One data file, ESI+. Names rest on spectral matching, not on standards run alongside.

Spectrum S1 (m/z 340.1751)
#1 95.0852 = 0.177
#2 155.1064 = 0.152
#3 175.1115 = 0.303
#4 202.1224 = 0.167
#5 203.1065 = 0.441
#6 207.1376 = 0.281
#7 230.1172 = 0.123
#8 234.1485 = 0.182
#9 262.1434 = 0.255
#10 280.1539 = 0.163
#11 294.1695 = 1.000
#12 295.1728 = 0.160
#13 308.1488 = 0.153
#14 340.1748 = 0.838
C17H26NO6+; most likely C17H25NO6 as [M+H]+. No structure assigned. Likely class: Carboxylic acids and derivatives. (p = 0.98). tR 269 s.
Peak formulas, by exact mass: m/z 340.1748 C17H26NO6+ precursor; m/z 308.1488 C16H22NO5+ (CH4O lost); m/z 294.1695 C16H24NO4+ (CH2O2 lost); m/z 280.1539 C15H22NO4+ (C2H4O2 lost); m/z 262.1434 C15H20NO3+ (C2H6O3 lost); m/z 234.1485 C14H20NO2+; m/z 230.1172 C14H16NO2+; m/z 207.1376 C13H19O2+; m/z 203.1065 C13H15O2+; m/z 202.1224 C13H16NO+; m/z 175.1115 C12H15O+; m/z 155.1064 C9H15O2+; m/z 95.0852 C7H11+

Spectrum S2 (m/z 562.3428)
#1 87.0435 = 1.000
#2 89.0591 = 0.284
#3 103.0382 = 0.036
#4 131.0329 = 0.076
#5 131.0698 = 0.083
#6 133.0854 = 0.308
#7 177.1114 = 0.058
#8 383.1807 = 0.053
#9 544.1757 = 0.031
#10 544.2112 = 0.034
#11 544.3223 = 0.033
C24H52NO13+; most likely C24H48O13 as [M+NH4]+. No structure assigned. Likely class: Organooxygen compounds. (p = 0.97). tR 279 s.
Peak formulas, by exact mass: m/z 177.1114 C8H17O4+; m/z 133.0854 C6H13O3+; m/z 131.0698 C6H11O3+; m/z 131.0329 C5H7O4+; m/z 89.0591 C4H9O2+; m/z 87.0435 C4H7O2+
Structure candidates for C24H48O13 [M+NH4]+, most likely first: CC(=O)OCCOCCOCCOCCOCCOCCOCCOCCOCCOCCOCCO (in silico), p=0.22; something else, p=0.78

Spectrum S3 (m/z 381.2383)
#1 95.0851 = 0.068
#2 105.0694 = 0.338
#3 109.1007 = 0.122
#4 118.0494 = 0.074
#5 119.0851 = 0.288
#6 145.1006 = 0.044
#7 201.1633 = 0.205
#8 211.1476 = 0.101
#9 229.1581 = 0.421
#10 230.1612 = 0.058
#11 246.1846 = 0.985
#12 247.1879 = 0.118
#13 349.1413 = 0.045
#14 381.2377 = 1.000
C20H33N2O5+ fits the precursor and fragments; [M+H]+ of C20H32N2O5. Structure not assigned. tR 280 s.
Peak formulas, by exact mass: m/z 381.2377 C20H33N2O5+ precursor; m/z 246.1846 C16H24NO+; m/z 229.1581 C16H21O+; m/z 201.1633 C15H21+; m/z 145.1006 C11H13+; m/z 119.0851 C9H11+; m/z 118.0494 C4H8NO3+; m/z 109.1007 C8H13+; m/z 105.0694 C8H9+; m/z 95.0851 C7H11+

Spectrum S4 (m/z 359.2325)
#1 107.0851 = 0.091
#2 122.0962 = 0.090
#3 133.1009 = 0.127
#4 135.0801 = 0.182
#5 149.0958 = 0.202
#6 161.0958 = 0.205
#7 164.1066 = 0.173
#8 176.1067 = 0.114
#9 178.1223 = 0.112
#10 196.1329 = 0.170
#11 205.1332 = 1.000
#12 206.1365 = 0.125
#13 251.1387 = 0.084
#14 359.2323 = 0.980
Ion formula C21H31N2O3+; adduct and structure open. (p = 0.93). tR 281 s.
Peak formulas, by exact mass: m/z 359.2323 C21H31N2O3+ precursor; m/z 251.1387 C13H19N2O3+; m/z 205.1332 C12H17N2O+; m/z 196.1329 C11H18NO2+; m/z 178.1223 C11H16NO+; m/z 176.1067 C11H14NO+; m/z 164.1066 C10H14NO+; m/z 161.0958 C11H13O+; m/z 149.0958 C10H13O+; m/z 135.0801 C9H11O+; m/z 133.1009 C10H13+; m/z 122.0962 C8H12N+; m/z 107.0851 C8H11+

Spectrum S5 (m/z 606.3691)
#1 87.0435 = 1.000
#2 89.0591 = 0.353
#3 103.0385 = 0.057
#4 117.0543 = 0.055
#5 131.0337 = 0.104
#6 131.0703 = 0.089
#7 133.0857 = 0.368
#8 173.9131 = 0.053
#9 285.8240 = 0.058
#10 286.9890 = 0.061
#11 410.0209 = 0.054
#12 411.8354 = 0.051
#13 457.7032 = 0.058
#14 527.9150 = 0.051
C26H56NO14+; most likely C26H52O14 as [M+NH4]+. No structure assigned. Likely class: Carboxylic acids and derivatives. (p = 0.95). tR 288 s.
Peak formulas, by exact mass: m/z 133.0857 C6H13O3+; m/z 131.0703 C6H11O3+; m/z 131.0337 C5H7O4+; m/z 117.0543 C5H9O3+; m/z 103.0385 C4H7O3+; m/z 89.0591 C4H9O2+; m/z 87.0435 C4H7O2+
Structure candidates for C26H52O14 [M+NH4]+, most likely first: CC(=O)OCCOCCOCCOCCOCCOCCOCCOCCOCCOCCOCCOCCO (in silico), p=0.23; something else, p=0.77

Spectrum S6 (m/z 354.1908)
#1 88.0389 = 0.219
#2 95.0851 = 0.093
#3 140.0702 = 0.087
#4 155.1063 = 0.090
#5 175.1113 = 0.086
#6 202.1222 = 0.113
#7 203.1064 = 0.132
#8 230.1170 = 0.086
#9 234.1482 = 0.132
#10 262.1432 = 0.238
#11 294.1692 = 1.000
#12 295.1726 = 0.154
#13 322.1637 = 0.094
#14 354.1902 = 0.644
C18H28NO6+; most likely C18H27NO6 as [M+H]+. No structure assigned. (p = 0.95). tR 292 s.
Peak formulas, by exact mass: m/z 354.1902 C18H28NO6+ precursor; m/z 322.1637 C17H24NO5+ (CH4O lost); m/z 294.1692 C16H24NO4+ (C2H4O2 lost); m/z 262.1432 C15H20NO3+ (C3H8O3 lost); m/z 234.1482 C14H20NO2+; m/z 203.1064 C13H15O2+; m/z 202.1222 C13H16NO+; m/z 175.1113 C12H15O+; m/z 155.1063 C9H15O2+; m/z 140.0702 C7H10NO2+; m/z 95.0851 C7H11+; m/z 88.0389 C3H6NO2+
Structure candidates for C18H27NO6 [M+H]+, most likely first: COC(=O)CC1C(C(C)=CC=CC(C)C(=O)OC)CNC1C(=O)OC (in silico), p=0.14; something else, p=0.86

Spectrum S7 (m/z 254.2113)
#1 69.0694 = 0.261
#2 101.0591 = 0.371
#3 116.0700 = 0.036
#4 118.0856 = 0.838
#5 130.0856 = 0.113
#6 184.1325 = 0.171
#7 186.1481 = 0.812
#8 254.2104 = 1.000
Ion formula C15H28NO2+; adduct and structure open. (p = 1.00). tR 296 s.
Peak formulas, by exact mass: m/z 254.2104 C15H28NO2+ precursor; m/z 186.1481 C10H20NO2+ (C5H8 lost); m/z 184.1325 C10H18NO2+ (C5H10 lost); m/z 130.0856 C6H12NO2+; m/z 118.0856 C5H12NO2+; m/z 116.0700 C5H10NO2+; m/z 101.0591 C5H9O2+; m/z 69.0694 C5H9+

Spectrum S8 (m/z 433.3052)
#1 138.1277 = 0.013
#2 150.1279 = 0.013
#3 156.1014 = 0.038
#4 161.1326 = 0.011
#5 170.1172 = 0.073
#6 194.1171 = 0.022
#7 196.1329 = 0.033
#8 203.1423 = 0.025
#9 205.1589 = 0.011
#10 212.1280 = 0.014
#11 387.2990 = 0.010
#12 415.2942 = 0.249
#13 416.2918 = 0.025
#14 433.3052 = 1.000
Ion formula C25H41N2O4+; adduct and structure open. (p = 0.99). tR 297 s.
Peak formulas, by exact mass: m/z 433.3052 C25H41N2O4+ precursor; m/z 415.2942 C25H39N2O3+ (H2O lost); m/z 212.1280 C11H18NO3+; m/z 203.1423 C14H19O+; m/z 196.1329 C11H18NO2+; m/z 194.1171 C11H16NO2+; m/z 170.1172 C9H16NO2+; m/z 161.1326 C12H17+; m/z 156.1014 C8H14NO2+; m/z 150.1279 C10H16N+; m/z 138.1277 C9H16N+

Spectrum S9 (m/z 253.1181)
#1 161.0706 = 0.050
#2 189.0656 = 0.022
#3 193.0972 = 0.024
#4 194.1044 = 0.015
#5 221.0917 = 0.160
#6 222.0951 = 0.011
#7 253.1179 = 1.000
C12H17N2O4+; most likely C12H16N2O4 as [M+H]+. No structure assigned. Likely class: Benzene and substituted derivatives. (p = 0.98). tR 299 s.
Peak formulas, by exact mass: m/z 253.1179 C12H17N2O4+ precursor; m/z 221.0917 C11H13N2O3+ (CH4O lost); m/z 193.0972 C10H13N2O2+ (C2H4O2 lost); m/z 189.0656 C10H9N2O2+ (C2H8O2 lost); m/z 161.0706 C9H9N2O+ (C3H8O3 lost)
Structure candidates for C12H16N2O4 [M+H]+, most likely first: COC(=O)Nc1cc(C)c(NC(=O)OC)cc1C (in silico), p=0.11; methyl 3-[5-(3-methoxy-3-oxopropyl)pyrazin-2-yl]propanoate, COC(=O)CCc1cnc(CCC(=O)OC)cn1, p=0.07; COC(=O)CCc1cnc(CCC(=O)OC)nc1, p=0.03; something else, p=0.79

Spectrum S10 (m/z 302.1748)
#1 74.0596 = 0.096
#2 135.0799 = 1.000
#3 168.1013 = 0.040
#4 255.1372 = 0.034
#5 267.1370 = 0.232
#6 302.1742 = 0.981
Ion formula C18H24NO3+; adduct and structure open. Likely class: Benzene and substituted derivatives. (p = 1.00). tR 299 s.
Peak formulas, by exact mass: m/z 302.1742 C18H24NO3+ precursor; m/z 267.1370 C18H19O2+ (H2O + NH3 lost); m/z 168.1013 C9H14NO2+; m/z 135.0799 C9H11O+; m/z 74.0596 C3H8NO+

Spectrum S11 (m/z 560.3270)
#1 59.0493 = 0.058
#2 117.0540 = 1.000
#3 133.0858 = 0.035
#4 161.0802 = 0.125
C24H50NO13+; most likely C24H46O13 as [M+NH4]+. No structure assigned. (p = 0.97). tR 305 s.
Peak formulas, by exact mass: m/z 161.0802 C7H13O4+; m/z 117.0540 C5H9O3+; m/z 59.0493 C3H7O+
Structure candidates for C24H46O13 [M+NH4]+, most likely first: CCOC(=O)CCOCCOCCOCCOCCOCCOCCOCCOCCOCC(=O)OC, p=0.39; COC(=O)CCOCCOCCOCCOCCOCCOCCOCCOCCOCCC(=O)OC, p=0.05; something else, p=0.56

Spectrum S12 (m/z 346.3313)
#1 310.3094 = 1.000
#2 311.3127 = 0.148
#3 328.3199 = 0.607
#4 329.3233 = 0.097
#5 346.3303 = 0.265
C20H44NO3+; most likely C20H43NO3 as [M+H]+. No structure assigned. (p = 0.99). tR 311 s.
Peak formulas, by exact mass: m/z 346.3303 C20H44NO3+ precursor; m/z 328.3199 C20H42NO2+ (H2O lost); m/z 310.3094 C20H40NO+ (2 H2O lost)

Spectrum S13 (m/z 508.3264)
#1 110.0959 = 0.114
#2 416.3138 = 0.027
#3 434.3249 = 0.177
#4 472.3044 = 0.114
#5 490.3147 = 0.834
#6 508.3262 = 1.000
Ion formula C28H46NO7+; adduct and structure open. (p = 1.00). tR 325 s.
Peak formulas, by exact mass: m/z 508.3262 C28H46NO7+ precursor; m/z 490.3147 C28H44NO6+ (H2O lost); m/z 472.3044 C28H42NO5+ (2 H2O lost); m/z 434.3249 C26H44NO4+ (C2H2O3 lost); m/z 110.0959 C7H12N+

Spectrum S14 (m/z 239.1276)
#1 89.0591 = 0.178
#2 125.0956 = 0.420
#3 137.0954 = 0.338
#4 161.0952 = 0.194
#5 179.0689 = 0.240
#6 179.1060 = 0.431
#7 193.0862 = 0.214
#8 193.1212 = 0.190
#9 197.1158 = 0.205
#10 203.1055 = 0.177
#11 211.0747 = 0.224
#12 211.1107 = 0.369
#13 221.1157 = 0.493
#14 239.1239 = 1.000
C13H19O4+; most likely C13H18O4 as [M+H]+. No structure assigned. (p = 0.98). tR 326 s.
Peak formulas, by exact mass: m/z 221.1157 C13H17O3+ (H2O lost); m/z 203.1055 C13H15O2+ (2 H2O lost); m/z 197.1158 C11H17O3+ (C2H2O lost); m/z 193.1212 C12H17O2+ (CH2O2 lost); m/z 179.1060 C11H15O2+ (C2H4O2 lost); m/z 179.0689 C10H11O3+ (C3H8O lost); m/z 161.0952 C11H13O+ (C2H6O3 lost); m/z 137.0954 C9H13O+; m/z 125.0956 C8H13O+; m/z 89.0591 C4H9O2+

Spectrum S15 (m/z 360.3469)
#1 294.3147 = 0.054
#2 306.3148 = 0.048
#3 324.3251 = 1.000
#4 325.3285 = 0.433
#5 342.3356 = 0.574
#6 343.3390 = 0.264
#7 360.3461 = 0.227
C21H46NO3+; most likely C21H45NO3 as [M+H]+. No structure assigned. (p = 0.99). tR 330 s.
Peak formulas, by exact mass: m/z 360.3461 C21H46NO3+ precursor; m/z 342.3356 C21H44NO2+ (H2O lost); m/z 324.3251 C21H42NO+ (2 H2O lost); m/z 306.3148 C21H40N+ (3 H2O lost); m/z 294.3147 C20H40N+ (CH6O3 lost)

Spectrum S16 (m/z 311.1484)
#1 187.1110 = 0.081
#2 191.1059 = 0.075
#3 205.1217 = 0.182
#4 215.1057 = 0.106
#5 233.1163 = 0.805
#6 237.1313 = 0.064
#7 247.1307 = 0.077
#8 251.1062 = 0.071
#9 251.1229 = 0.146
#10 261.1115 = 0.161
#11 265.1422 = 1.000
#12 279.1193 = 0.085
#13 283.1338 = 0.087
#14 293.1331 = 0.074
C16H23O6+; most likely C16H22O6 as [M+H]+. No structure assigned. (p = 0.93). tR 333 s.
Peak formulas, by exact mass: m/z 265.1422 C15H21O4+ (CH2O2 lost); m/z 261.1115 C15H17O4+ (CH6O2 lost); m/z 233.1163 C14H17O3+ (C2H6O3 lost); m/z 215.1057 C14H15O2+ (C2H8O4 lost); m/z 205.1217 C13H17O2+; m/z 191.1059 C12H15O2+; m/z 187.1110 C13H15O+

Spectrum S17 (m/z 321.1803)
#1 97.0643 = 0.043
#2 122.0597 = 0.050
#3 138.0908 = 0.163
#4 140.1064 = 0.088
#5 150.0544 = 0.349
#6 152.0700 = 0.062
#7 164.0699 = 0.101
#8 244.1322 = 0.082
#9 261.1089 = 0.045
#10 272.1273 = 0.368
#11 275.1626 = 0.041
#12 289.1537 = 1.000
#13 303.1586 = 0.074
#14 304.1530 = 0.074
Ion formula C17H25N2O4+; adduct and structure open. (p = 0.99). tR 358 s.
Peak formulas, by exact mass: m/z 304.1530 C17H22NO4+ (NH3 lost); m/z 289.1537 C16H21N2O3+ (CH4O lost); m/z 272.1273 C16H18NO3+ (CH7NO lost); m/z 244.1322 C15H18NO2+ (C2H7NO2 lost); m/z 164.0699 C9H10NO2+; m/z 152.0700 C8H10NO2+; m/z 150.0544 C8H8NO2+; m/z 140.1064 C8H14NO+; m/z 138.0908 C8H12NO+; m/z 122.0597 C7H8NO+; m/z 97.0643 C6H9O+

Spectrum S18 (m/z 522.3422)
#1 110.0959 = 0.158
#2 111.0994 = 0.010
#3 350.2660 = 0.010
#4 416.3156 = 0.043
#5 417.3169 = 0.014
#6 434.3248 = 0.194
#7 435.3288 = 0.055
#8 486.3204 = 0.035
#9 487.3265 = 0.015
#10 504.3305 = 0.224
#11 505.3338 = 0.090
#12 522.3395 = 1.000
Best ion formula, uncertain: C29H48NO7+. (p = 0.70). tR 360 s.
Peak formulas, by exact mass: m/z 522.3395 C29H48NO7+ precursor; m/z 504.3305 C29H46NO6+ (H2O lost); m/z 486.3204 C29H44NO5+ (2 H2O lost); m/z 434.3248 C26H44NO4+ (C3H4O3 lost); m/z 416.3156 C26H42NO3+; m/z 110.0959 C7H12N+

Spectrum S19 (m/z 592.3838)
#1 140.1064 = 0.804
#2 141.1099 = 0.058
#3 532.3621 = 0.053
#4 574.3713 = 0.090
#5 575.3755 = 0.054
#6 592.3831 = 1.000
Ion formula C33H54NO8+; adduct and structure open. (p = 0.91). tR 360 s.
Peak formulas, by exact mass: m/z 592.3831 C33H54NO8+ precursor; m/z 574.3713 C33H52NO7+ (H2O lost); m/z 532.3621 C31H50NO6+ (C2H4O2 lost); m/z 140.1064 C8H14NO+

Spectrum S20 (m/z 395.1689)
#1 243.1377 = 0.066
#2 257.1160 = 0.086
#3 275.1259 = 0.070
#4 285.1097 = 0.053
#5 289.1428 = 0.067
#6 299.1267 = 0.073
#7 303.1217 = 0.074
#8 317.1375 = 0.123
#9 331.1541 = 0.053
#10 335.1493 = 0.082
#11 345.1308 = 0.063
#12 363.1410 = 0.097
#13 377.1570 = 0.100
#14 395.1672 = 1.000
C20H27O8+; most likely C20H26O8 as [M+H]+. No structure assigned. (p = 0.95). tR 364 s.
Peak formulas, by exact mass: m/z 395.1672 C20H27O8+ precursor; m/z 377.1570 C20H25O7+ (H2O lost); m/z 345.1308 C19H21O6+ (CH6O2 lost); m/z 317.1375 C18H21O5+ (C2H6O3 lost); m/z 303.1217 C17H19O5+ (C3H8O3 lost); m/z 299.1267 C18H19O4+ (C2H8O4 lost); m/z 289.1428 C17H21O4+; m/z 275.1259 C16H19O4+; m/z 257.1160 C16H17O3+; m/z 243.1377 C16H19O2+

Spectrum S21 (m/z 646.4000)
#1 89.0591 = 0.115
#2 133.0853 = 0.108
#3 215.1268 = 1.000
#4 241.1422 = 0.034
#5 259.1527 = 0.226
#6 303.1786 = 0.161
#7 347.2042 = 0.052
C29H60NO14+; most likely C29H56O14 as [M+NH4]+. No structure assigned. (p = 0.99). tR 365 s.
Peak formulas, by exact mass: m/z 347.2042 C17H31O7+; m/z 303.1786 C15H27O6+; m/z 259.1527 C13H23O5+; m/z 215.1268 C11H19O4+; m/z 133.0853 C6H13O3+; m/z 89.0591 C4H9O2+
Structure candidates for C29H56O14 [M+NH4]+, most likely first: O=C(O)CCCCCCCC(=O)OCCOCCOCCOCCOCCOCCOCCOCCOCCOCCO (in silico), p=0.16; something else, p=0.84

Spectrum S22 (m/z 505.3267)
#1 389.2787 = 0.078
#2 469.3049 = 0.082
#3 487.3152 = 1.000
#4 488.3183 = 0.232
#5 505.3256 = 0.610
Ion formula C28H45N2O6+; adduct and structure open. (p = 0.95). tR 374 s.
Peak formulas, by exact mass: m/z 505.3256 C28H45N2O6+ precursor; m/z 487.3152 C28H43N2O5+ (H2O lost); m/z 469.3049 C28H41N2O4+ (2 H2O lost); m/z 389.2787 C23H37N2O3+

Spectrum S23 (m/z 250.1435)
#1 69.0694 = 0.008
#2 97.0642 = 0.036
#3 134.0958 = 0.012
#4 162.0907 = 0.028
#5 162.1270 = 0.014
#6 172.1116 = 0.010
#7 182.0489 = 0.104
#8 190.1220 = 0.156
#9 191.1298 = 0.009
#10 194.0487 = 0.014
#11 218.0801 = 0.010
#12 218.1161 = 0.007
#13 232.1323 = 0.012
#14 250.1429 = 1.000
Ion formula C14H20NO3+; adduct and structure open. (p = 1.00). tR 376 s.
Peak formulas, by exact mass: m/z 250.1429 C14H20NO3+ precursor; m/z 232.1323 C14H18NO2+ (H2O lost); m/z 218.1161 C13H16NO2+ (CH4O lost); m/z 190.1220 C12H16NO+ (C2H4O2 lost); m/z 172.1116 C12H14N+ (C2H6O3 lost); m/z 162.1270 C11H16N+ (C3H4O3 lost); m/z 162.0907 C10H12NO+ (C4H8O2 lost); m/z 134.0958 C9H12N+; m/z 97.0642 C6H9O+; m/z 69.0694 C5H9+

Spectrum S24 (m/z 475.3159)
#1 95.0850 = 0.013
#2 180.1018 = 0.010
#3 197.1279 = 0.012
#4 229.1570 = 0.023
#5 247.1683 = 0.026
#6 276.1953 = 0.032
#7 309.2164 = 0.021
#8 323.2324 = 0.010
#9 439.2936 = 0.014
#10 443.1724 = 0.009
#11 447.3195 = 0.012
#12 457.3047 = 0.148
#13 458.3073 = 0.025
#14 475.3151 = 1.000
Ion formula C27H43N2O5+; adduct and structure open. (p = 0.99). tR 377 s.
Peak formulas, by exact mass: m/z 475.3151 C27H43N2O5+ precursor; m/z 457.3047 C27H41N2O4+ (H2O lost); m/z 447.3195 C26H43N2O4+ (CO lost); m/z 439.2936 C27H39N2O3+ (2 H2O lost); m/z 323.2324 C18H31N2O3+; m/z 309.2164 C17H29N2O3+; m/z 276.1953 C17H26NO2+; m/z 247.1683 C16H23O2+; m/z 229.1570 C16H21O+; m/z 197.1279 C10H17N2O2+; m/z 180.1018 C10H14NO2+; m/z 95.0850 C7H11+

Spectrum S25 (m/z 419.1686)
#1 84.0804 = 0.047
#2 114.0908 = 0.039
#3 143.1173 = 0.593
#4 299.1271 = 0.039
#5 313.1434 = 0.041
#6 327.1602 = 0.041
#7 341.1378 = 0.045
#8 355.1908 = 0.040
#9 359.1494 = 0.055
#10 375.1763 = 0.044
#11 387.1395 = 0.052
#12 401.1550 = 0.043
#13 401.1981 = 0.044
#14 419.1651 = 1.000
Best formula C24H20F2N4O as [M+H]+; not identified further. tR 380 s.
Peak formulas, by exact mass: m/z 419.1651 C24H21F2N4O+ precursor; m/z 401.1550 C24H19F2N4+ (H2O lost); m/z 387.1395 C23H17F2N4+ (CH4O lost); m/z 341.1378 C21H17N4O+ (C3H4F2 lost); m/z 313.1434 C20H17N4+; m/z 299.1271 C19H15N4+; m/z 114.0908 C6H12NO+; m/z 84.0804 C5H10N+

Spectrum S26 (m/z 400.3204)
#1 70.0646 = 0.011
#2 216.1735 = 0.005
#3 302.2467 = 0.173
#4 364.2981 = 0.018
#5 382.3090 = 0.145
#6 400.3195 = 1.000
Ion formula C26H42NO2+; adduct and structure open. (p = 0.99). tR 383 s.
Peak formulas, by exact mass: m/z 400.3195 C26H42NO2+ precursor; m/z 382.3090 C26H40NO+ (H2O lost); m/z 364.2981 C26H38N+ (2 H2O lost); m/z 302.2467 C20H32NO+ (C6H10O lost); m/z 70.0646 C4H8N+

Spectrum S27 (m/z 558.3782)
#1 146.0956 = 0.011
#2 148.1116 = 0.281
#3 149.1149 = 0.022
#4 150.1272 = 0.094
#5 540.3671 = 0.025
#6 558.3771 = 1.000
Best ion formula, uncertain: C33H52NO6+. This ion alone may not settle the call. (p = 0.56). tR 383 s.
Peak formulas, by exact mass: m/z 558.3771 C33H52NO6+ precursor; m/z 540.3671 C33H50NO5+ (H2O lost); m/z 150.1272 C10H16N+; m/z 148.1116 C10H14N+; m/z 146.0956 C10H12N+

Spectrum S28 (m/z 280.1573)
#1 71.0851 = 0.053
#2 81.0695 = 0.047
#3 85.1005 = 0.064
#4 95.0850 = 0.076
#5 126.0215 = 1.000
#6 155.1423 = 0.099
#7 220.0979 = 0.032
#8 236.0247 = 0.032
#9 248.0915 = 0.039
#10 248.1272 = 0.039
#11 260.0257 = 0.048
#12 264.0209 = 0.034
C12H26NO4S+; most likely C12H25NO4S as [M+H]+. No structure assigned. Likely class: Fatty Acyls. (p = 0.96). tR 393 s.
Peak formulas, by exact mass: m/z 155.1423 C10H19O+; m/z 126.0215 C2H8NO3S+; m/z 95.0850 C7H11+; m/z 85.1005 C6H13+; m/z 81.0695 C6H9+; m/z 71.0851 C5H11+

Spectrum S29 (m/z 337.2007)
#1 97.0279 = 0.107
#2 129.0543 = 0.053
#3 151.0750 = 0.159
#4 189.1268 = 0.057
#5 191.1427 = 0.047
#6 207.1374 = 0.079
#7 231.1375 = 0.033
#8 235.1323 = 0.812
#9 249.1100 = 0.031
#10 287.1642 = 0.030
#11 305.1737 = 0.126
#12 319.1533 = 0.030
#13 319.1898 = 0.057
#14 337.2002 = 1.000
Ion formula C19H29O5+; adduct and structure open. (p = 1.00). tR 394 s.
Peak formulas, by exact mass: m/z 337.2002 C19H29O5+ precursor; m/z 319.1898 C19H27O4+ (H2O lost); m/z 305.1737 C18H25O4+ (CH4O lost); m/z 235.1323 C14H19O3+; m/z 231.1375 C15H19O2+; m/z 207.1374 C13H19O2+; m/z 191.1427 C13H19O+; m/z 189.1268 C13H17O+; m/z 151.0750 C9H11O2+; m/z 129.0543 C6H9O3+; m/z 97.0279 C5H5O2+

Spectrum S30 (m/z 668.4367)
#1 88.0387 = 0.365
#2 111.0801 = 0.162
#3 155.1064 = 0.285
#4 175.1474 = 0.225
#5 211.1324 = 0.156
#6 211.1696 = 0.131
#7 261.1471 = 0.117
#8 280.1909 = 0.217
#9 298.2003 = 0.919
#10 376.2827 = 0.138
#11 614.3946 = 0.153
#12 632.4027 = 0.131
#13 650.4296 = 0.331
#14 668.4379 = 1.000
Ion formula C36H62NO10+; adduct and structure open. (p = 0.93). tR 395 s.
Peak formulas, by exact mass: m/z 668.4379 C36H62NO10+ precursor; m/z 376.2827 C23H38NO3+; m/z 298.2003 C16H28NO4+; m/z 261.1471 C16H21O3+; m/z 211.1324 C12H19O3+; m/z 175.1474 C13H19+; m/z 155.1064 C9H15O2+; m/z 111.0801 C7H11O+; m/z 88.0387 C3H6NO2+

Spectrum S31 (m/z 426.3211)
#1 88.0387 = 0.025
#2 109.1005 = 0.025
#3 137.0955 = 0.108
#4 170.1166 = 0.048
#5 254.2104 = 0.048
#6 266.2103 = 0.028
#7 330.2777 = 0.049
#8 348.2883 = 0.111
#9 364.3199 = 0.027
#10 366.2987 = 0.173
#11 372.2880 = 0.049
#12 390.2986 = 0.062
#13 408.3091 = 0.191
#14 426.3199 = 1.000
C24H44NO5+; most likely C24H43NO5 as [M+H]+. No structure assigned. (p = 0.75). tR 403 s.
Peak formulas, by exact mass: m/z 426.3199 C24H44NO5+ precursor; m/z 408.3091 C24H42NO4+ (H2O lost); m/z 390.2986 C24H40NO3+ (2 H2O lost); m/z 372.2880 C24H38NO2+ (3 H2O lost); m/z 366.2987 C22H40NO3+ (C2H4O2 lost); m/z 364.3199 C23H42NO2+ (CH2O3 lost); m/z 348.2883 C22H38NO2+ (C2H6O3 lost); m/z 330.2777 C22H36NO+ (C2H8O4 lost); m/z 266.2103 C16H28NO2+; m/z 254.2104 C15H28NO2+; m/z 170.1166 C9H16NO2+; m/z 137.0955 C9H13O+; m/z 109.1005 C8H13+; m/z 88.0387 C3H6NO2+

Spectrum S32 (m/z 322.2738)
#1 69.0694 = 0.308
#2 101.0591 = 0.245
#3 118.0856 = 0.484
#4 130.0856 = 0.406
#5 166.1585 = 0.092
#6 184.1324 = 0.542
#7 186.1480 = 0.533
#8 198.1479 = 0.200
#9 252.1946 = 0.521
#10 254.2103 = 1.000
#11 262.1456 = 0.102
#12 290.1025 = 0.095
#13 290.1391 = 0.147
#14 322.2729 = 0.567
Ion formula C20H36NO2+; adduct and structure open. (p = 1.00). tR 404 s.
Peak formulas, by exact mass: m/z 322.2729 C20H36NO2+ precursor; m/z 254.2103 C15H28NO2+ (C5H8 lost); m/z 252.1946 C15H26NO2+ (C5H10 lost); m/z 198.1479 C11H20NO2+; m/z 186.1480 C10H20NO2+; m/z 184.1324 C10H18NO2+; m/z 166.1585 C11H20N+; m/z 130.0856 C6H12NO2+; m/z 118.0856 C5H12NO2+; m/z 101.0591 C5H9O2+; m/z 69.0694 C5H9+

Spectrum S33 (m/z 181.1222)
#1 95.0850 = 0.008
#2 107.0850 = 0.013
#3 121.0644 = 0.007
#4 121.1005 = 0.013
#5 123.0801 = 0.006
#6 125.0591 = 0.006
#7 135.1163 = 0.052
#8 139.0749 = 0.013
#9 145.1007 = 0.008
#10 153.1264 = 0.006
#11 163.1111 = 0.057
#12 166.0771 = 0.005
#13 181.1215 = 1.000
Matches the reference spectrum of Dihydroactinidiolide. Formula C11H16O2, ion [M+H]+, structure CC1(C)CCCC2(C)OC(=O)C=C12. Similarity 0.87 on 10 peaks. tR 411 s.
Peak formulas, by exact mass: m/z 181.1215 C11H17O2+ precursor; m/z 163.1111 C11H15O+ (H2O lost); m/z 153.1264 C10H17O+ (CO lost); m/z 145.1007 C11H13+ (2 H2O lost); m/z 139.0749 C8H11O2+ (C3H6 lost); m/z 135.1163 C10H15+ (CH2O2 lost); m/z 125.0591 C7H9O2+ (C4H8 lost); m/z 123.0801 C8H11O+ (C3H6O lost); m/z 121.1005 C9H13+ (C2H4O2 lost); m/z 107.0850 C8H11+ (C3H6O2 lost); m/z 95.0850 C7H11+ (C4H6O2 lost)

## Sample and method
Source given for the study: environmental samples
Instrument: LTQ Orbitrap Elite
Sample: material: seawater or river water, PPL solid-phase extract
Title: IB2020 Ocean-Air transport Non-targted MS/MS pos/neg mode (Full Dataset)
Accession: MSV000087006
